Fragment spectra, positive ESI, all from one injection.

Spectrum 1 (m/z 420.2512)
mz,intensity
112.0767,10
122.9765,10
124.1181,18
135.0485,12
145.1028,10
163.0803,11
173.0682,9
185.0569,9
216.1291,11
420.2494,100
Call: Not annotated. RT = 13.3 min

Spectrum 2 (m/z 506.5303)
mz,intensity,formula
109.0999,4,
111.1176,5,C8H15+
142.1608,3,
256.2619,20,
256.2764,5,
268.3013,100,C18H38N+
269.3040,20,
506.5286,12,precursor
Call: Ion formula C34H68NO+; adduct and structure open. Likely class: Fatty Acyls. RT = 15.3 min

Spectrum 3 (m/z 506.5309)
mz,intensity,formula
109.1003,5,
111.1163,6,C8H15+
123.1197,3,
184.2047,4,
256.2653,32,C16H34NO+
257.2706,6,
268.3008,100,C18H38N+
269.2946,4,
269.3086,18,
506.5302,32,precursor
Call: Ion formula C34H68NO+; adduct and structure open. Likely class: Fatty Acyls. RT = 15.3 min

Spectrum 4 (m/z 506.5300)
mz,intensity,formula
109.1017,8,C8H13+
111.1173,3,
256.2646,27,C16H34NO+
257.2651,4,
268.3009,100,C18H38N+
269.3036,24,
506.5339,10,precursor
Call: Ion formula C34H68NO+; adduct and structure open. Likely class: Fatty Acyls. RT = 15.7 min

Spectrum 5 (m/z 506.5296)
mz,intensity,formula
109.1013,4,
111.1176,4,
142.1597,4,
198.2227,3,
239.2374,4,
256.2664,23,C16H34NO+
257.2626,3,
268.3012,100,C18H38N+
269.3056,21,
506.5276,16,precursor
Call: Ion formula C34H68NO+; adduct and structure open. Likely class: Fatty Acyls. RT = 15.8 min

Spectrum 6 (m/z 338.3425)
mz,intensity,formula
121.1016,3,
128.1081,5,C7H14NO+
282.2799,100,C18H36NO+ (loss of C4H8)
283.2824,22,
338.3425,84,precursor
Call: Likely formula C22H43NO ([M+H]+, ion C22H44NO+). RT = 15.8 min

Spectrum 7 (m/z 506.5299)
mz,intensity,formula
102.0914,3,
109.1035,4,
111.1185,6,C8H15+
170.1926,3,
256.2649,24,C16H34NO+
268.3011,100,C18H38N+
269.3051,21,
506.5316,19,precursor
Call: Ion formula C34H68NO+; adduct and structure open. RT = 15.9 min

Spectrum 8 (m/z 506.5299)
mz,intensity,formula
102.0906,3,
109.1019,4,C8H13+
256.2641,25,C16H34NO+
257.2676,4,
268.3016,100,C18H38N+
269.3049,22,
506.5312,22,precursor
Call: Ion formula C34H68NO+; adduct and structure open. Likely class: Fatty Acyls. RT = 15.9 min

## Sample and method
Organism: Piper nigrum
Instrument: Xevo G2 Q-Tof
Sample metadata: extract: methanol; material: plant fruit; method: positive ion mode, C18, Xevo G2 Q-TOF
Project: LC-MS/MS data from 337 Medicinal Plants listed in Korean Pharmacopeia
